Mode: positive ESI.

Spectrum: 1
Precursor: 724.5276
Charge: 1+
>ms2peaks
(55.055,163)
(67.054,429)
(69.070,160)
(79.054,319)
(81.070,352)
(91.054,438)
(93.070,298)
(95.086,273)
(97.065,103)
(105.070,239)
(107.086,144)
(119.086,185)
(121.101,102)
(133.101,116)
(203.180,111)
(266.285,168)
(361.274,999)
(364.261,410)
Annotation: Lipid PE O-36:5 (C41H74NO7P, [M+H]+); chains and positions are not fixed. Estimated probability 0.98. tR 3.3 min.
Peak formulas, by exact mass: m/z 364.261 C18H39NO4P+; m/z 361.274 C23H37O3+; m/z 266.285 C18H36N+; m/z 203.180 C15H23+; m/z 133.101 C10H13+; m/z 121.101 C9H13+; m/z 119.086 C9H11+; m/z 107.086 C8H11+; m/z 105.070 C8H9+; m/z 97.065 C6H9O+; m/z 95.086 C7H11+; m/z 93.070 C7H9+; m/z 91.054 C7H7+; m/z 81.070 C6H9+; m/z 79.054 C6H7+; m/z 69.070 C5H9+; m/z 67.054 C5H7+; m/z 55.055 C4H7+

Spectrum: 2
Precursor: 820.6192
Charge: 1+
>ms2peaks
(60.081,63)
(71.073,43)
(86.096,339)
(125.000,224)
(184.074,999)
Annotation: [M+H]+ of PC O-40:6, C48H86NO7P (rule-based lipid annotation). tR 3.3 min.
Peak formulas, by exact mass: m/z 184.074 C5H15NO4P+; m/z 125.000 C2H6O4P+; m/z 86.096 C5H12N+; m/z 60.081 C3H10N+

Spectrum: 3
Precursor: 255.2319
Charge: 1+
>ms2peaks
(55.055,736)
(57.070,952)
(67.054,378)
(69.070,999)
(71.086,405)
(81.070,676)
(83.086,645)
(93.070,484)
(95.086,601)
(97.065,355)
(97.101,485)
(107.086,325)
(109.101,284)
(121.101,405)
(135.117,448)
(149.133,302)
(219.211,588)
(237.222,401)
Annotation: Ion formula C16H31O2+; adduct and structure open. Estimated probability 1.00. tR 3.3 min.
Peak formulas, by exact mass: m/z 237.222 C16H29O+ (H2O lost); m/z 219.211 C16H27+ (2 H2O lost); m/z 135.117 C10H15+ (C6H16O2 lost); m/z 121.101 C9H13+ (C7H18O2 lost); m/z 109.101 C8H13+ (C8H18O2 lost); m/z 107.086 C8H11+ (C8H20O2 lost); m/z 97.101 C7H13+ (C9H18O2 lost); m/z 97.065 C6H9O+ (C10H22O lost); m/z 95.086 C7H11+ (C9H20O2 lost); m/z 93.070 C7H9+ (C9H22O2 lost); m/z 83.086 C6H11+ (C10H20O2 lost); m/z 81.070 C6H9+ (C10H22O2 lost); m/z 71.086 C5H11+ (C11H20O2 lost); m/z 69.070 C5H9+ (C11H22O2 lost); m/z 67.054 C5H7+ (C11H24O2 lost); m/z 57.070 C4H9+ (C12H22O2 lost); m/z 55.055 C4H7+

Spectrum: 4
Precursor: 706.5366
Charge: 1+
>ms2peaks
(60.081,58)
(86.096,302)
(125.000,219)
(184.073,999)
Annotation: Fragments are those of a phosphatidylcholine. Mass fits PC 30:0, C38H76NO8P, as [M+H]+. tR 3.3 min.
Peak formulas, by exact mass: m/z 184.073 C5H15NO4P+; m/z 125.000 C2H6O4P+; m/z 86.096 C5H12N+; m/z 60.081 C3H10N+

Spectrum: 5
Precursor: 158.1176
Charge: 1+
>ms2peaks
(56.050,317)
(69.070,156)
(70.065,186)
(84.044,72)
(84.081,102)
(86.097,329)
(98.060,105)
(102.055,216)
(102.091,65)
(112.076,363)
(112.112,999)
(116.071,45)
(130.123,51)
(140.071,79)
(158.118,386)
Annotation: Ion C8H16NO2+, likely [M+H]+ of C8H15NO2; structure open. Estimated probability 0.87. tR 3.4 min.
Candidates for C8H15NO2 [M+H]+, with the chance of each: 2-(ethenylamino)-4-methylpentanoic acid, C=CNC(CC(C)C)C(=O)O: 13%; 2-methyl-4-(2-methylpropyl)-1,3-oxazolidin-5-one, CC(C)CC1NC(C)OC1=O: 4%; other: 83%
Peak formulas, by exact mass: m/z 158.118 C8H16NO2+ (precursor); m/z 130.123 C7H16NO+ (CO lost); m/z 116.071 C5H10NO2+ (C3H6 lost); m/z 112.112 C7H14N+ (CH2O2 lost); m/z 112.076 C6H10NO+ (C2H6O lost); m/z 102.091 C5H12NO+ (C3H4O lost); m/z 102.055 C4H8NO2+ (C4H8 lost); m/z 98.060 C5H8NO+ (C3H8O lost); m/z 86.097 C5H12N+ (C3H4O2 lost); m/z 84.081 C5H10N+ (C3H6O2 lost); m/z 84.044 C4H6NO+ (C4H10O lost); m/z 70.065 C4H8N+ (C4H8O2 lost); m/z 69.070 C5H9+ (C3H7NO2 lost); m/z 56.050 C3H6N+ (C5H10O2 lost)

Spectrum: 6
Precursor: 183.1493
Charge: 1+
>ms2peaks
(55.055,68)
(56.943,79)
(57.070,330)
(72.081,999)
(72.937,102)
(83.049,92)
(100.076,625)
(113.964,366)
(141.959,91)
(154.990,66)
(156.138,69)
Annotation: Ion formula C10H19N2O+; adduct and structure open. Estimated probability 1.00. tR 3.4 min.
Peak formulas, by exact mass: m/z 156.138 C9H18NO+ (HCN lost); m/z 100.076 C5H10NO+ (C5H9N lost); m/z 83.049 C5H7O+ (C5H12N2 lost); m/z 72.081 C4H10N+ (C6H9NO lost); m/z 57.070 C4H9+ (C6H10N2O lost); m/z 55.055 C4H7+ (C6H12N2O lost)

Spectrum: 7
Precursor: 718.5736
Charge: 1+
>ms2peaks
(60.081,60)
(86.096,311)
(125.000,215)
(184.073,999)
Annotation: [M+H]+ of PC O-32:1, C40H80NO7P (rule-based lipid annotation). tR 3.4 min.
Peak formulas, by exact mass: m/z 184.073 C5H15NO4P+; m/z 125.000 C2H6O4P+; m/z 86.096 C5H12N+; m/z 60.081 C3H10N+

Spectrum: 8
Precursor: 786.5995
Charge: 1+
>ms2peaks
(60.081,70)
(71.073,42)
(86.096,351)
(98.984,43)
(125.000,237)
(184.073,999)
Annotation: phosphatidylcholine; PC 36:2; C44H84NO8P; [M+H]+. tR 3.4 min.
Peak formulas, by exact mass: m/z 184.073 C5H15NO4P+; m/z 125.000 C2H6O4P+; m/z 98.984 H4O4P+; m/z 86.096 C5H12N+; m/z 60.081 C3H10N+

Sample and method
Organism or sample type: Mus musculus
Mass spectrometer: Q Exactive
Time: 12 days post infection
Method: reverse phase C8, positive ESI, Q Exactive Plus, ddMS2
Setting: 7.5 cm from anus
Material: large intestine tissue
Treatment: uninfected control
Health: healthy
Study: Mice GIMap Large-Intestine Positive
MassIVE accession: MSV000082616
